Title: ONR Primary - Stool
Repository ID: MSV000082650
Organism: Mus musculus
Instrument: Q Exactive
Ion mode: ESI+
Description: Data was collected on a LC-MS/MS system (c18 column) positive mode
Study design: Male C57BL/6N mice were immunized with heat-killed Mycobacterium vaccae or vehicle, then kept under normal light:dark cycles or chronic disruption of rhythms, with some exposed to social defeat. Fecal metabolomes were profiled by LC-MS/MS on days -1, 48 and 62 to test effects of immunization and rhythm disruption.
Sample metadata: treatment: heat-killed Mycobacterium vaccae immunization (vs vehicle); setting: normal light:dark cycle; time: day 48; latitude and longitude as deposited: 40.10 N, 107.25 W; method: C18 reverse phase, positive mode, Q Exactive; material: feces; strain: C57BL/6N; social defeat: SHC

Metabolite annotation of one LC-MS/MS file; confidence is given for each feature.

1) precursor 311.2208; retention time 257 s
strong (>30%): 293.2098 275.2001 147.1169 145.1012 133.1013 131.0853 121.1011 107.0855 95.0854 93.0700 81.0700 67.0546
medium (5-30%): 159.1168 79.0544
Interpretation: Ion formula C18H31O4+; adduct and structure open. Likely class: Fatty Acyls. Estimated probability 1.00.
Peak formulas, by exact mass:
  67.0546 C5H7+
  79.0544 C6H7+
  81.0700 C6H9+
  93.0700 C7H9+
  95.0854 C7H11+
  107.0855 C8H11+
  121.1011 C9H13+
  131.0853 C10H11+
  133.1013 C10H13+
  145.1012 C11H13+
  147.1169 C11H15+
  159.1168 C12H15+
  275.2001 C18H27O2+ (loss of 2 H2O)

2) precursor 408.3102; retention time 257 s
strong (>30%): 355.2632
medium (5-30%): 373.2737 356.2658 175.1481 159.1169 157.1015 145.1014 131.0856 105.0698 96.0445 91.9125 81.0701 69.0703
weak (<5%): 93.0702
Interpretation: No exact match. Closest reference: ChenoDeoxyCholic acid, CC(CCC(=O)O)C1CCC2C3C(O)CC4CC(O)CCC4(C)C3CCC12C ([M+NH4]+ 410.3265), shifted by -2.0157 (-H2). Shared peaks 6, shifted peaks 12. So [M+NH4]+ of C24H38O4. Treat the relationship as a lead only.
Peak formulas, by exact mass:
  69.0703 C5H9+
  81.0701 C6H9+
  93.0702 C7H9+
  105.0698 C8H9+
  131.0856 C10H11+
  145.1014 C11H13+
  157.1015 C12H13+
  159.1169 C12H15+
  175.1481 C13H19+
  355.2632 C24H35O2+ (loss of 2 H2O + NH3)
  373.2737 C24H37O3+ (loss of H2O + NH3)

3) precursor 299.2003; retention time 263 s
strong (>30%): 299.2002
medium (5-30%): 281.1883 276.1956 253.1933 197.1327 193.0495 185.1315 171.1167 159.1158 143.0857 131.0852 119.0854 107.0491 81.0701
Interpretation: Ion formula C20H27O2+; adduct and structure open. Estimated probability 0.99.
Peak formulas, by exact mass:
  81.0701 C6H9+
  107.0491 C7H7O+
  119.0854 C9H11+
  131.0852 C10H11+
  143.0857 C11H11+
  159.1158 C12H15+
  171.1167 C13H15+
  185.1315 C14H17+
  197.1327 C15H17+
  299.2002 C20H27O2+ precursor

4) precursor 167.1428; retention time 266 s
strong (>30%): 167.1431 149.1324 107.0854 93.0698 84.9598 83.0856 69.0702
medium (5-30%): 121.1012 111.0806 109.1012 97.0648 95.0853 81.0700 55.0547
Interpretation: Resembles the [M+H-H2O]+ spectrum of Citronellic acid (CC(C)=CCCC(C)CC(=O)O, m/z 153.1274); the precursor differs by +CH2. 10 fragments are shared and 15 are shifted. Ion formula C11H19O+. Likely change: one more CH2 (methylated form or homolog). The scaffold is a hypothesis.
Peak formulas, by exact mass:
  55.0547 C4H7+
  69.0702 C5H9+ (loss of C6H10O)
  81.0700 C6H9+ (loss of C5H10O)
  83.0856 C6H11+ (loss of C5H8O)
  93.0698 C7H9+ (loss of C4H10O)
  95.0853 C7H11+ (loss of C4H8O)
  97.0648 C6H9O+ (loss of C5H10)
  107.0854 C8H11+ (loss of C3H8O)
  109.1012 C8H13+ (loss of C3H6O)
  111.0806 C7H11O+ (loss of C4H8)
  121.1012 C9H13+ (loss of C2H6O)
  149.1324 C11H17+ (loss of H2O)
  167.1431 C11H19O+ precursor

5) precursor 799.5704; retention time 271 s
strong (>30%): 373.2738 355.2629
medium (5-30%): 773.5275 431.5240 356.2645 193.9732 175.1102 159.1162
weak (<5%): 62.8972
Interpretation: Ion formula C48H79O9+; adduct and structure open. Another ion of the same compound would help confirm this. Estimated probability 0.94.
Peak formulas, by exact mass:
  159.1162 C12H15+
  355.2629 C24H35O2+
  373.2738 C24H37O3+

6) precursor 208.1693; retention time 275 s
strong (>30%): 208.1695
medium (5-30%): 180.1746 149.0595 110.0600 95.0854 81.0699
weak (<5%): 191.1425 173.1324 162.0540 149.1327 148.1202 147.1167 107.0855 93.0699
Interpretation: Ion formula C13H22NO+; adduct and structure open. Estimated probability 0.95.
Peak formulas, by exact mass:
  81.0699 C6H9+
  93.0699 C7H9+
  95.0854 C7H11+
  107.0855 C8H11+
  110.0600 C6H8NO+ (loss of C7H14)
  147.1167 C11H15+ (loss of C2H7NO)
  149.1327 C11H17+ (loss of C2H5NO)
  173.1324 C13H17+ (loss of H2O + NH3)
  180.1746 C12H22N+ (loss of CO)
  191.1425 C13H19O+ (loss of NH3)
  208.1695 C13H22NO+ precursor

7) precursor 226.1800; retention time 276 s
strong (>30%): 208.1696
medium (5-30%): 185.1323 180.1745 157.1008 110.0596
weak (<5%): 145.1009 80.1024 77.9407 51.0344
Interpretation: Ion C13H24NO2+, likely [M+H]+ of C13H23NO2; structure open. Estimated probability 0.79.
Peak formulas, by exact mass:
  110.0596 C6H8NO+
  145.1009 C11H13+ (loss of C2H11NO2)
  180.1745 C12H22N+ (loss of CH2O2)
  208.1696 C13H22NO+ (loss of H2O)

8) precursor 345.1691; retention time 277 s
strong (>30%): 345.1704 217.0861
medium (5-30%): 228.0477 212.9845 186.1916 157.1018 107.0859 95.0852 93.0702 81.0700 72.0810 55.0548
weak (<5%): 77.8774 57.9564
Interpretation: Ion formula C20H25O5+; adduct and structure open. Estimated probability 1.00.
Peak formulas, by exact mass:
  55.0548 C4H7+
  81.0700 C6H9+
  93.0702 C7H9+
  95.0852 C7H11+
  107.0859 C8H11+
  157.1018 C12H13+
  217.0861 C13H13O3+
  345.1704 C20H25O5+ precursor

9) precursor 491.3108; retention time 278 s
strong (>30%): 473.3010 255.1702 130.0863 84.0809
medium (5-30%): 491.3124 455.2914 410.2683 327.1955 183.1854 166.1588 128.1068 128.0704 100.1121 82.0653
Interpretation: Tentative composition C27H43N2O6+. Estimated probability 0.77.
Peak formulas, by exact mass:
  82.0653 C5H8N+
  84.0809 C5H10N+
  100.1121 C6H14N+
  128.0704 C6H10NO2+
  128.1068 C7H14NO+
  130.0863 C6H12NO2+
  166.1588 C11H20N+
  183.1854 C11H23N2+
  255.1702 C13H23N2O3+
  327.1955 C21H27O3+
  410.2683 C26H36NO3+ (loss of CH7NO3)
  455.2914 C27H39N2O4+ (loss of 2 H2O)
  473.3010 C27H41N2O5+ (loss of H2O)
  491.3124 C27H43N2O6+ precursor

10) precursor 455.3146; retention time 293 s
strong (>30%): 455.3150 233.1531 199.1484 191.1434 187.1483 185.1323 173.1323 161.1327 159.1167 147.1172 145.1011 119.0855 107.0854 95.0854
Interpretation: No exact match. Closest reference: Platanic acid, CC(=O)C1CCC2(C(=O)O)CCC3(C)C(CCC4C5(C)CCC(O)C(C)(C)C5CCC43C)C12 ([M+H]+ 459.3469), shifted by -4.0313 (-H4). (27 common, 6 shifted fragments) So [M+H]+ of C29H42O4. Reads as four fewer hydrogens (two more double bonds or rings). The scaffold is a hypothesis.
Peak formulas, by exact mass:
  95.0854 C7H11+
  107.0854 C8H11+
  119.0855 C9H11+
  145.1011 C11H13+
  147.1172 C11H15+
  159.1167 C12H15+
  161.1327 C12H17+
  173.1323 C13H17+
  185.1323 C14H17+
  187.1483 C14H19+
  191.1434 C13H19O+
  199.1484 C15H19+
  233.1531 C15H21O2+
  455.3150 C29H43O4+ precursor

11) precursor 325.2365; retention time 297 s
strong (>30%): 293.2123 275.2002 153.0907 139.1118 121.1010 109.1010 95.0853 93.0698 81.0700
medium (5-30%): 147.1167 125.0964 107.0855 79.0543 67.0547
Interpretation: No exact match. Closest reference: FA 18:2;O3 ([M+H-H2O]+ 311.2217), shifted by +14.0157 (+CH2). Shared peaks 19, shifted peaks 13. That gives C19H33O4+. Most simply one more CH2 (methylated form or homolog), position undetermined. The scaffold is a hypothesis.
Peak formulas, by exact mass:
  67.0547 C5H7+
  79.0543 C6H7+
  81.0700 C6H9+
  93.0698 C7H9+
  95.0853 C7H11+
  107.0855 C8H11+
  109.1010 C8H13+
  121.1010 C9H13+
  125.0964 C8H13O+
  139.1118 C9H15O+
  147.1167 C11H15+
  275.2002 C18H27O2+ (loss of CH6O2)

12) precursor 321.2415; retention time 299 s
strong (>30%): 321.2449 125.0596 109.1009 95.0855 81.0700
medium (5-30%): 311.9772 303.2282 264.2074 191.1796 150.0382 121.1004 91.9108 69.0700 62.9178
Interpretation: Ion formula C20H33O3+; adduct and structure open. Estimated probability 0.98.
Peak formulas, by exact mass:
  69.0700 C5H9+
  81.0700 C6H9+
  95.0855 C7H11+
  109.1009 C8H13+
  121.1004 C9H13+
  125.0596 C7H9O2+
  191.1796 C14H23+
  264.2074 C17H28O2+•
  321.2449 C20H33O3+ precursor
Candidates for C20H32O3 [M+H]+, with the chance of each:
  cladiellisin, C=C1CC2OC(C3C(C(C)C)CCC(=C)C23)C(C)(O)CCC1O 0.08
  CC1=CCC(C(C)C)C2C1C1CC3(C)OC(C)(CCC3O)C2O1 0.05
  CC1=CCC(C(C)C)C2C1C1OC2C2(C)CCC(O)C(C)C1O2 0.04
  not listed 0.83
